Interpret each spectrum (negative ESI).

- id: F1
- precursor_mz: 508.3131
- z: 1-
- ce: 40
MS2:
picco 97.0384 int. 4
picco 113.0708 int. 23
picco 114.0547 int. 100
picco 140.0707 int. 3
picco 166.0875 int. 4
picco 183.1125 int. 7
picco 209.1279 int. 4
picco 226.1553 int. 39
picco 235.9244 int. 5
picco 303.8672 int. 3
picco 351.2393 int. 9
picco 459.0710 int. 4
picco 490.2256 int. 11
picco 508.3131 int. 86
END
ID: Assigned ions: 226.1553 C11H20N3O2-, 114.0547 C5H8NO2-. C25H42N5O6-; most likely C25H43N5O6 as [M-H]-. No structure assigned. It comes off at 5.7 min.

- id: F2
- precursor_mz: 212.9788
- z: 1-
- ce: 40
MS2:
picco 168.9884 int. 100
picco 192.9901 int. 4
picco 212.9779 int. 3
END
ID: C4HF7O2, seen as [M-H]-; assigned to PFBA, O=C(O)C(F)(F)C(F)(F)C(F)(F)F. It comes off at 5.7 min.
Candidates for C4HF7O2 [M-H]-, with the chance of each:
PFBA, O=C(O)C(F)(F)C(F)(F)C(F)(F)F: 0.94
not listed: 0.06

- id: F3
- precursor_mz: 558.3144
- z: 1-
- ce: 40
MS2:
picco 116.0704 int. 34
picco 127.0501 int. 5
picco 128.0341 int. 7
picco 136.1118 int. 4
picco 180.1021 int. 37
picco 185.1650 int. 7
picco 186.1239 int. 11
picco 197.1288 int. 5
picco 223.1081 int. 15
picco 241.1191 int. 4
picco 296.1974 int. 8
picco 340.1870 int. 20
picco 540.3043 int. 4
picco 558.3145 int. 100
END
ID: Main product ions: 340.1870 C16H26N3O5-, 223.1081 C11H15N2O3-, 180.1021 C10H14NO2-, 116.0704 C5H10NO2-. C25H44N5O9-; most likely C25H45N5O9 as [M-H]-. No structure assigned. Class: Carboxylic acids and derivatives. It comes off at 5.7 min.

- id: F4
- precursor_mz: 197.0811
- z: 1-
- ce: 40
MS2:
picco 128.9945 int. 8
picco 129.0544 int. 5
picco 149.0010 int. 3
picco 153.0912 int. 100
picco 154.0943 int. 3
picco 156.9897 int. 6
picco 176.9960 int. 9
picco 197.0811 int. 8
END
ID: C10H13O4-; most likely C10H14O4 as [M-H]-. No structure assigned. It comes off at 5.7 min.
Candidates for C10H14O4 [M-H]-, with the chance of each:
Camphanic acid, CC12CCC(C(=O)O)(OC1=O)C2(C)C: 0.22
not listed: 0.78

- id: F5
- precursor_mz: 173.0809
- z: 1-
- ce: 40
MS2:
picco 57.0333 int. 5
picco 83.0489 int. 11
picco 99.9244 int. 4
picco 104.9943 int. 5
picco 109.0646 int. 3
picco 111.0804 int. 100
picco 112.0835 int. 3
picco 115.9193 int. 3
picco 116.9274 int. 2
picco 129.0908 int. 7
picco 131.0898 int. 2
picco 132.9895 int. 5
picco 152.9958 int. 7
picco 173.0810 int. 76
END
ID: Losses: CO2 (carbon dioxide) to 129.0908. Neutral formula C8H14O4 ([M-H]-); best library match Suberic acid, SMILES C(CCCCC(=O)O)CC(=O)O. It comes off at 5.7 min.

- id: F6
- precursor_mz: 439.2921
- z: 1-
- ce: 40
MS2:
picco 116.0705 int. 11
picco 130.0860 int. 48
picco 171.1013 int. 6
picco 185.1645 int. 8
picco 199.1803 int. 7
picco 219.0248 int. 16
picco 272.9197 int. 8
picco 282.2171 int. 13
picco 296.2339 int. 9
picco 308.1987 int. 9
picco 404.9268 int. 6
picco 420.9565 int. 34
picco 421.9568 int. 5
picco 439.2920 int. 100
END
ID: Peaks explained: 282.2171 C15H28N3O2-, 130.0860 C6H12NO2-. C22H39N4O5-; most likely C22H40N4O5 as [M-H]-. No structure assigned. It comes off at 5.7 min.

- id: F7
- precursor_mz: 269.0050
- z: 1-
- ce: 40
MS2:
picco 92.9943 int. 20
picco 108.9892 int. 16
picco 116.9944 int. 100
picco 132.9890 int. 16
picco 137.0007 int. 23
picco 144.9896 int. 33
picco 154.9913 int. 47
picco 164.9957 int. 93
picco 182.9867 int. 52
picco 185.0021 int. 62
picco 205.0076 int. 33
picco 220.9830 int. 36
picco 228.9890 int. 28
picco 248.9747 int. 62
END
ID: Ion formula C7H4F7O3-; adduct and structure open. It comes off at 5.7 min.

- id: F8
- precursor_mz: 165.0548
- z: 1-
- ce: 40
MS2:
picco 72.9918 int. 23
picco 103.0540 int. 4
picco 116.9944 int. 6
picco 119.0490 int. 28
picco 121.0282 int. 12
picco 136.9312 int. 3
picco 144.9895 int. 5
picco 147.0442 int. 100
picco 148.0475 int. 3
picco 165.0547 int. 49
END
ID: Peaks explained: 147.0442 C9H7O2-, 119.0490 C8H7O-, 103.0540 C8H7-, 72.9918 C2HO3-. Neutral formula C9H10O3 ([M-H]-); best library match 3-phenyllactic acid, SMILES O=C(O)C(O)Cc1ccccc1. Alternative with the same formula: Tropic acid (O=C(O)C(CO)c1ccccc1). It comes off at 5.7 min.

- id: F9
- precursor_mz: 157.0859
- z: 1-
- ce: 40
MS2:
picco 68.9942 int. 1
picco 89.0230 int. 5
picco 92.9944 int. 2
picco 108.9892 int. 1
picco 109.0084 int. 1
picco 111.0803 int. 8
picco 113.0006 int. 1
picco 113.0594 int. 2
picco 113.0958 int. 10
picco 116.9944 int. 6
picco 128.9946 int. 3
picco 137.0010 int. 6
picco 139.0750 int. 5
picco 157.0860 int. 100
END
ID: Fragments: 113.0958 C7H13O-, 111.0803 C7H11O-. Ion formula C8H13O3-; adduct and structure open. It comes off at 5.7 min.

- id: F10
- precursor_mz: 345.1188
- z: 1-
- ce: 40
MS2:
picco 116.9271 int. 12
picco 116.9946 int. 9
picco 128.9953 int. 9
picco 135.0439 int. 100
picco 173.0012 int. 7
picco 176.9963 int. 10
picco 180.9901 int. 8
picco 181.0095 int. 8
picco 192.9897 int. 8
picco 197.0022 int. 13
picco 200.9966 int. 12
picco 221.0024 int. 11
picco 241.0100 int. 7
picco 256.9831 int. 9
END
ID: Ion formula C15H21O9-; adduct and structure open. It comes off at 5.7 min.

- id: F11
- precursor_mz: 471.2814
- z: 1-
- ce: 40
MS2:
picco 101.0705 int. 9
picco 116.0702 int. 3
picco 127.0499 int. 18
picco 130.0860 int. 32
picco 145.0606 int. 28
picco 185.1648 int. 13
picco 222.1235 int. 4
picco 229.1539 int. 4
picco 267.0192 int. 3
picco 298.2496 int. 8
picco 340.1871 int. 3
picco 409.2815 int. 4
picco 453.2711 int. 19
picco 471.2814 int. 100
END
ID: Fragment formulas: 453.2711 C22H37N4O6-, 185.1648 C10H21N2O-, 145.0606 C5H9N2O3-, 130.0860 C6H12NO2-, 127.0499 C5H7N2O2-, 101.0705 C4H9N2O-. C22H39N4O7-; most likely C22H40N4O7 as [M-H]-. No structure assigned. It comes off at 5.7 min.

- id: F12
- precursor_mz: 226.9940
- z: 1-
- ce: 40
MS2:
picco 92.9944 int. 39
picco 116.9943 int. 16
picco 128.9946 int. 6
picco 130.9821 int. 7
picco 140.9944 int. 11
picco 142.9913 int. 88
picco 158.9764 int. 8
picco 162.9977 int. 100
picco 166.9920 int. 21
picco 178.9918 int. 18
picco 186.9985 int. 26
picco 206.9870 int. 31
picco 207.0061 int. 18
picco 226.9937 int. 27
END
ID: Fragments: 162.9977 C4HF6-, 142.9913 C4F5-. Ion formula C5H2F7O2-; adduct and structure open. It comes off at 5.8 min.

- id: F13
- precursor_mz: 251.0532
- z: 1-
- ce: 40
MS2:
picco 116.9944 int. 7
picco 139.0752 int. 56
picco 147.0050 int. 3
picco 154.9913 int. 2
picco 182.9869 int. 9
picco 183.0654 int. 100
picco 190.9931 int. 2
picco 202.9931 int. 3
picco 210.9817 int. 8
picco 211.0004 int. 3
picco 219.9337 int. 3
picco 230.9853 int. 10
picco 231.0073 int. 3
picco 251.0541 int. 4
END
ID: Ion formula C10H12NaO6-; adduct and structure open. Another ion of the same compound would help confirm this. It comes off at 5.8 min.

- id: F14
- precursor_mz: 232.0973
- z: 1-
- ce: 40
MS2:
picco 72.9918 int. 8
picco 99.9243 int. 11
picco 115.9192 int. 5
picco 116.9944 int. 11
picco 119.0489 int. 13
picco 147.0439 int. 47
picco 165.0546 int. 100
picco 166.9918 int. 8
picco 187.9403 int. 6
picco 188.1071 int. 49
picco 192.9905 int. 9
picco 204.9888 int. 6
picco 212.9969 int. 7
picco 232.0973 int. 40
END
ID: Assigned ions: 188.1071 C12H14NO-, 165.0546 C9H9O3-, 147.0439 C9H7O2-. C13H14NO3-; most likely C13H15NO3 as [M-H]-. No structure assigned. It comes off at 5.8 min.

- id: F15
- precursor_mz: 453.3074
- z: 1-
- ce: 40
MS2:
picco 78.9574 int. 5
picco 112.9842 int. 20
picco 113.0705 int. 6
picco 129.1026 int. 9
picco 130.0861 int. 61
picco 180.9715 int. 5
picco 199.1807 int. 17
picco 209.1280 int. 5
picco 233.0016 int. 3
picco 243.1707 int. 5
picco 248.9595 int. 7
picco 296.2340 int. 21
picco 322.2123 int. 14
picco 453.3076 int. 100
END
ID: Peaks explained: 322.2123 C17H28N3O3-, 199.1807 C11H23N2O-, 130.0861 C6H12NO2-, 129.1026 C6H13N2O-. Ion formula C23H41N4O5-; adduct and structure open. It comes off at 5.8 min.

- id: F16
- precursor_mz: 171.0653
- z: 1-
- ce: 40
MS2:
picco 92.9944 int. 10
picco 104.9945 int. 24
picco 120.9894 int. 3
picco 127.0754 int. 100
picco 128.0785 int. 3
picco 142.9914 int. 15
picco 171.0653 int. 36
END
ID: C8H11O4-; most likely C8H12O4 as [M-H]-. No structure assigned. It comes off at 5.8 min.
Candidates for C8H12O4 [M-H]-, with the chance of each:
1,4-Cyclohexanedicarboxylic acid, O=C(O)C1CCC(C(=O)O)CC1: 0.30
1,3-Cyclohexanedicarboxylic acid, O=C(O)C1CCCC(C(=O)O)C1: 0.06
cyclohexane-1,1-dicarboxylic acid, O=C(O)C1(C(=O)O)CCCCC1: 0.05
1,2-Cyclohexanedicarboxylic acid, O=C(O)C1CCCCC1C(=O)O: 0.04
not listed: 0.55

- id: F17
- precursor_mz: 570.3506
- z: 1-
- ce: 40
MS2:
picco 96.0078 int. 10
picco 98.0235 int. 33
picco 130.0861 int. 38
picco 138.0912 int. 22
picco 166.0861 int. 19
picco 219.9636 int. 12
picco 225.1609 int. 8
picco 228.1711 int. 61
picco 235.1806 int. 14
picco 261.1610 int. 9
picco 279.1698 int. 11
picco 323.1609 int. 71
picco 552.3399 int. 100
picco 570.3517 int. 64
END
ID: Peaks explained: 552.3399 C27H46N5O7-, 323.1609 C16H23N2O5-, 228.1711 C11H22N3O2-, 138.0912 C8H12NO-, 130.0861 C6H12NO2-, 98.0235 C4H4NO2-. C27H48N5O8-; most likely C27H49N5O8 as [M-H]-. No structure assigned. Class: Carboxylic acids and derivatives. It comes off at 5.8 min.

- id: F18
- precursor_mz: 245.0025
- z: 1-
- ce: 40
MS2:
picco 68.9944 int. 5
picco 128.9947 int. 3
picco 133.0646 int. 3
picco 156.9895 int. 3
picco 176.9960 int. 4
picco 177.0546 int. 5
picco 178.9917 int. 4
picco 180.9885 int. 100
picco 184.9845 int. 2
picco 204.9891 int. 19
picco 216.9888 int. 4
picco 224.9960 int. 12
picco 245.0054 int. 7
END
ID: Ion formula C6H4F6NaO2-; adduct and structure open. Another ion of the same compound would help confirm this. It comes off at 5.8 min.

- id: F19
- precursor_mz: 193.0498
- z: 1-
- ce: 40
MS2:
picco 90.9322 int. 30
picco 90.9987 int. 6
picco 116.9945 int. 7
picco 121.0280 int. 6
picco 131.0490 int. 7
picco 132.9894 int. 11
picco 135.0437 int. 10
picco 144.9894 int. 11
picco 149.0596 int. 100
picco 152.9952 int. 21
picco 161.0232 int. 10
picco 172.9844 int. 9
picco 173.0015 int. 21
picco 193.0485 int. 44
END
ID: Main product ions: 161.0232 C9H5O3-, 149.0596 C9H9O2-, 135.0437 C8H7O2-, 131.0490 C9H7O-. C10H9O4-; most likely C10H10O4 as [M-H]-. No structure assigned. It comes off at 5.9 min.

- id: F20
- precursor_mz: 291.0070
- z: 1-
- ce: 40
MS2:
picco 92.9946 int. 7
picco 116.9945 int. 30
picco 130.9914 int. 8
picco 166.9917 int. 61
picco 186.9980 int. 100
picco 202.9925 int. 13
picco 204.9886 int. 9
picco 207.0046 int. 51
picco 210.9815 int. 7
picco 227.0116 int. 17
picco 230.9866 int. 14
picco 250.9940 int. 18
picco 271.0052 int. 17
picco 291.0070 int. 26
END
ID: Ion formula C7H6F6NaO4-; adduct and structure open. Another ion of the same compound would help confirm this. It comes off at 5.9 min.

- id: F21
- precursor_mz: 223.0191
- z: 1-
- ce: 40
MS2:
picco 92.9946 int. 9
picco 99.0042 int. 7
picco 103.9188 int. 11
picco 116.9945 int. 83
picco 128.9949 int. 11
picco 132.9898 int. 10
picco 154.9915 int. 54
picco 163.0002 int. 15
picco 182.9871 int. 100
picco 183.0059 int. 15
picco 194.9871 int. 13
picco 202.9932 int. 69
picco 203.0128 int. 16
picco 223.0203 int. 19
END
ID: Peaks explained: 203.0128 C6H4F5O2-, 194.9871 C4HF6O2-, 182.9871 C3HF6O2-, 154.9915 C5F5-, 116.9945 C5F3-, 92.9946 C3F3-. Ion formula C6H5F6O2-; adduct and structure open. It comes off at 5.9 min.

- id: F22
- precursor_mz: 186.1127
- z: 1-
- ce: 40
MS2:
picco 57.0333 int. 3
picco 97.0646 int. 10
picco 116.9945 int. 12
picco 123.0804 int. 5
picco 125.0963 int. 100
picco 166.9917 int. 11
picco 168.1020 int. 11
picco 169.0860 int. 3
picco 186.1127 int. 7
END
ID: Peaks explained: 168.1020 C9H14NO2-, 125.0963 C8H13O-. Ion formula C9H16NO3-; adduct and structure open. It comes off at 5.9 min.

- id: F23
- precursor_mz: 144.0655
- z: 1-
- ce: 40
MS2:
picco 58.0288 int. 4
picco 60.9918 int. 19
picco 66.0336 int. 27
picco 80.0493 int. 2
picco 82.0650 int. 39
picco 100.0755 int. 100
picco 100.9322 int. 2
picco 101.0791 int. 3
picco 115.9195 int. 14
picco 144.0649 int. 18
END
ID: Fragments: 100.0755 C5H10NO-, 82.0650 C5H8N-. C6H10NO3-; most likely C6H11NO3 as [M-H]-. No structure assigned. It comes off at 5.9 min.
Candidates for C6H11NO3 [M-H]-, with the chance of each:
2-(hydroxyimino)isohexanoic acid, CC(C)CC(=NO)C(=O)O: 0.37
not listed: 0.63

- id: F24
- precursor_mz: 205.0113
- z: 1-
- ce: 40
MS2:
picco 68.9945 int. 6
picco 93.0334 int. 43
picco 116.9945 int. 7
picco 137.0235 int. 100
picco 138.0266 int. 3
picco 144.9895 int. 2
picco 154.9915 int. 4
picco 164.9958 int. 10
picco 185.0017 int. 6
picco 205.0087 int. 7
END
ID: C8H6NaO5-; most likely C7H6O3 as [M-H+HCOONa]-. No structure assigned. Another ion of the same compound would help confirm this. It comes off at 6.0 min.

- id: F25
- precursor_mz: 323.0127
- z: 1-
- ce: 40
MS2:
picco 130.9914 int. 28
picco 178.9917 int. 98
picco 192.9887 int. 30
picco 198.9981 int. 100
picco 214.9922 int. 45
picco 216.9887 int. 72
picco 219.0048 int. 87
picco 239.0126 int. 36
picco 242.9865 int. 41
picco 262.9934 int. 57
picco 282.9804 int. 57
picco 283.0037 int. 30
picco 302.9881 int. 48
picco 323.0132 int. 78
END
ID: Fragment formulas: 282.9804 C5H7F3O8P-, 262.9934 C6H7F3O6P-, 219.0048 C7H8O6P-, 216.9887 C7H6O6P-, 198.9981 C2H7F3O5P-, 192.9887 C5H6O6P-. Precursor ion composition C8H11F3O8P-; no structure assigned. It comes off at 6.1 min.

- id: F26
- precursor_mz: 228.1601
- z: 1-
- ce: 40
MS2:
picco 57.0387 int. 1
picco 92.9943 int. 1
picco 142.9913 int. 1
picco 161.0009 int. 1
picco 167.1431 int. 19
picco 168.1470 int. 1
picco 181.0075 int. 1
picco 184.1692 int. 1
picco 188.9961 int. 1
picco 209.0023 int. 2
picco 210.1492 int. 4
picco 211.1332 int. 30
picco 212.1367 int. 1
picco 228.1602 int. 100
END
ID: Main product ions: 211.1332 C12H19O3-, 210.1492 C12H20NO2-, 184.1692 C11H22NO-, 167.1431 C11H19O-. C12H22NO3-; most likely C12H23NO3 as [M-H]-. No structure assigned. It comes off at 6.2 min.
Candidates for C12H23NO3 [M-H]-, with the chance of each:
12-amino-12-oxododecanoic acid, NC(=O)CCCCCCCCCCC(=O)O (in silico): 0.12
not listed: 0.88

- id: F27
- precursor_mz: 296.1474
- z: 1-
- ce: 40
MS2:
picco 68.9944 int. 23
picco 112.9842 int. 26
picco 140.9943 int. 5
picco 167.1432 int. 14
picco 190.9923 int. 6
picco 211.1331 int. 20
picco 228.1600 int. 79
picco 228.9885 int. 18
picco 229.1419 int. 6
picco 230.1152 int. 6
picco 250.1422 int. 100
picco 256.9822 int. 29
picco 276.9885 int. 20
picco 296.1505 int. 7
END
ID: Ion formula C13H23NNaO5-; adduct and structure open. Class: Fatty Acyls. Another ion of the same compound would help confirm this. It comes off at 6.2 min.

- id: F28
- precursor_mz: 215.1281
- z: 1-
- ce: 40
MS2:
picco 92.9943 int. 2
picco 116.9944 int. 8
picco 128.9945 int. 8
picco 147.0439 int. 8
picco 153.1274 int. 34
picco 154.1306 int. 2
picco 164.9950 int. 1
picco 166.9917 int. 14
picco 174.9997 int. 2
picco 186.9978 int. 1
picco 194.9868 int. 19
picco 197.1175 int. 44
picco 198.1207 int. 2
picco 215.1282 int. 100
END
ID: C11H19O4-; most likely C11H20O4 as [M-H]-. No structure assigned. It comes off at 6.3 min.
Candidates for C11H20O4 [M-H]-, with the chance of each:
Undecanedioic acid, O=C(O)CCCCCCCCCC(=O)O: 0.29
not listed: 0.71

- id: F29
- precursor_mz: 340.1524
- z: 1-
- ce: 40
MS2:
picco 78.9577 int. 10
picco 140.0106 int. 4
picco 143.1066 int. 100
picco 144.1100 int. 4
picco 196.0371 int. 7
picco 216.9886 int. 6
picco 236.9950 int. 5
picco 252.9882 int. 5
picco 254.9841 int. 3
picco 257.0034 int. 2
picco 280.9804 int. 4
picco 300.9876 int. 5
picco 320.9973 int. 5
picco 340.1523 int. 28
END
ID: Fragment formulas: 196.0371 C5H11NO5P-, 143.1066 C8H15O2-, 78.9577 O3P-. Lipid LPE 8:0 (C13H28NO7P, [M-H]-); chains and positions are not fixed. It comes off at 6.3 min.

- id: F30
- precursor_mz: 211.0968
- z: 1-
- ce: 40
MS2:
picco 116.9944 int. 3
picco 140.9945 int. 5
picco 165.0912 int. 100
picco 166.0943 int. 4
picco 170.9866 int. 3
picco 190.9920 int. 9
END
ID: Ion formula C11H15O4-; adduct and structure open. It comes off at 6.3 min.

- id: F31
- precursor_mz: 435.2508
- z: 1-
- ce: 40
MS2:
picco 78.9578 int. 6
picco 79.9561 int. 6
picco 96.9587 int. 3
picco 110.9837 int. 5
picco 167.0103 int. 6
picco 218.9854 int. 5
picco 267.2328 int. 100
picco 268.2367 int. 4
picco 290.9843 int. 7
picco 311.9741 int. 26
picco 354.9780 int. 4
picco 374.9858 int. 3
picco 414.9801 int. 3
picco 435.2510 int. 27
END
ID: Peaks explained: 267.2328 C17H31O2-, 78.9578 O3P-. C21H40O7P-; most likely C21H41O7P as [M-H]-. No structure assigned. Class: Glycerophospholipids. It comes off at 6.4 min.
Candidates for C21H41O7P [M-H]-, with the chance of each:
CCCCCCCC=CCCCCCCCC(=O)OCC(O)COP(=O)(O)OC (in silico): 0.13
not listed: 0.87

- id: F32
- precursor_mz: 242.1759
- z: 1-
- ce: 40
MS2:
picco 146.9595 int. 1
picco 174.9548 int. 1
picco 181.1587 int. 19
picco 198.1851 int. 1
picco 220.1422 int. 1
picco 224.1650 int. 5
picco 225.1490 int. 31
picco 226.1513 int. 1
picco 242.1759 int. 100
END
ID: Fragments: 225.1490 C13H21O3-, 224.1650 C13H22NO2-, 181.1587 C12H21O-. Ion formula C13H24NO3-; adduct and structure open. Class: Fatty Acyls. It comes off at 6.4 min.

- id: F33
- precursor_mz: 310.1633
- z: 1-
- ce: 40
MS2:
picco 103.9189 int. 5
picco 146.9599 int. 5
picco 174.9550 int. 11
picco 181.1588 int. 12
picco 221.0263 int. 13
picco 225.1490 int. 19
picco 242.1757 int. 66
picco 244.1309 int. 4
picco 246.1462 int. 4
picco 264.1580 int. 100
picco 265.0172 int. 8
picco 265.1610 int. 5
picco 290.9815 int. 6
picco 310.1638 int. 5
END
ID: Ion formula C14H25NNaO5-; adduct and structure open. Another ion of the same compound would help confirm this. It comes off at 6.4 min.

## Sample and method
Organism: Edwardsiella tarda
Acquired on: Agilent 6470A
Run details: time: 5 h; medium: M9 minimal medium; strain: ATCC 15947; treatment: control (no arginine); material: Bacterial cells; chromatography: Normal phase; Agilent ZORBAX Eclipse Plus C18 (100 x 2.1 mm, 3.5 µm)
Study: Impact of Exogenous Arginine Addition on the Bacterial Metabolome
